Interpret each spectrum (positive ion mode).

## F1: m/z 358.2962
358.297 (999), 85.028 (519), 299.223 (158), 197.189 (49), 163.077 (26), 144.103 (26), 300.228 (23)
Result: Lipid: CAR 13:0 (C20H39NO4, [M+H]+). Branching and the place of the chain on the backbone are not determined. Retention 4.3 min.
Peak formulas, by exact mass: 358.297 = C20H40NO4+ (precursor) | 299.223 = C17H31O4+ | 85.028 = C4H5O2+

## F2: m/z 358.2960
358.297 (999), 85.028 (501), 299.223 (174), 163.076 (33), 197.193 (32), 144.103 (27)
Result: acylcarnitine; CAR 13:0; C20H39NO4; [M+H]+. Retention 4.3 min.
Peak formulas, by exact mass: 358.297 = C20H40NO4+ (precursor) | 299.223 = C17H31O4+ | 163.076 = C10H11O2+ | 85.028 = C4H5O2+

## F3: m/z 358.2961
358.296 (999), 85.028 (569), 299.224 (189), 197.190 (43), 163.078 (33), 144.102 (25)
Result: [M+H]+ of CAR 13:0, C20H39NO4 (rule-based lipid annotation). Retention 4.3 min.
Peak formulas, by exact mass: 358.296 = C20H40NO4+ (precursor) | 299.224 = C17H31O4+ | 197.190 = C13H25O+ | 144.102 = C7H14NO2+ | 85.028 = C4H5O2+

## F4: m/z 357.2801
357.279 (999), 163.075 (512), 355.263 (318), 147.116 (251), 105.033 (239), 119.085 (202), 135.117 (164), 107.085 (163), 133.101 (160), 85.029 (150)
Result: The ion is C24H37O2+. Retention 4.2 min.
Peak formulas, by exact mass: 357.279 = C24H37O2+ (precursor) | 163.075 = C10H11O2+ | 135.117 = C10H15+ | 133.101 = C10H13+ | 119.085 = C9H11+ | 107.085 = C8H11+ | 105.033 = C7H5O+ | 85.029 = C4H5O2+

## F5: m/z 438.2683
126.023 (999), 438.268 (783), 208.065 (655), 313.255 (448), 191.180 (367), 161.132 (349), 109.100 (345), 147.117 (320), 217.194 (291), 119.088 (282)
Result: The ion is C24H40NO4S+. Retention 4.3 min.
Peak formulas, by exact mass: 438.268 = C24H40NO4S+ (precursor) | 313.255 = C19H37OS+ | 217.194 = C16H25+ | 208.065 = C7H14NO4S+ | 191.180 = C14H23+ | 161.132 = C12H17+ | 147.117 = C11H15+ | 126.023 = C2H8NO3S+

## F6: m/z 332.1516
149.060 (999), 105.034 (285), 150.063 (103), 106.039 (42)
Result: [M+NH4]+ of C18H18O5: Diethylene glycol dibenzoate, O=C(OCCOCCOC(=O)c1ccccc1)c1ccccc1. Class: Benzene and substituted derivatives. Retention 4.3 min.
Peak formulas, by exact mass: 149.060 = C9H9O2+ | 105.034 = C7H5O+ benzoyl
Possible structures for C18H18O5 [M+NH4]+ (probability): Diethylene glycol dibenzoate, O=C(OCCOCCOC(=O)c1ccccc1)c1ccccc1 (0.92) | other (0.08)

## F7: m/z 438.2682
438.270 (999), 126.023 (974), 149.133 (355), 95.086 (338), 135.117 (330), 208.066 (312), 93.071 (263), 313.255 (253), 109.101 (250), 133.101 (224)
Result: The ion is C24H40NO4S+. Retention 4.3 min.
Peak formulas, by exact mass: 438.270 = C24H40NO4S+ (precursor) | 313.255 = C19H37OS+ | 149.133 = C11H17+ | 135.117 = C10H15+ | 133.101 = C10H13+ | 126.023 = C2H8NO3S+ | 109.101 = C8H13+ | 95.086 = C7H11+ | 93.071 = C7H9+

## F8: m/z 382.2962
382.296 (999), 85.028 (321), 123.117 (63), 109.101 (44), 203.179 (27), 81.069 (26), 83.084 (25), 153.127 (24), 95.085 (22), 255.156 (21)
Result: The ion is C22H40NO4+. Retention 4.2 min.
Peak formulas, by exact mass: 382.296 = C22H40NO4+ (precursor) | 153.127 = C10H17O+ | 123.117 = C9H15+ | 109.101 = C8H13+ | 95.085 = C7H11+ | 85.028 = C4H5O2+ | 81.069 = C6H9+

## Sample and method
Organism or sample type: Homo sapiens
Mass spectrometer: maXis
Preparation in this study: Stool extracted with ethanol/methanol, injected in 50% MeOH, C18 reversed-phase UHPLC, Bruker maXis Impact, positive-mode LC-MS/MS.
Clinical group: rotavirus vaccine non-responder
Extract: ethanol extraction
Recent antibiotic use: <6 months
Material: stool
Data set: CMI - UVA Fecal Metabolomics 10.11.2018
Repository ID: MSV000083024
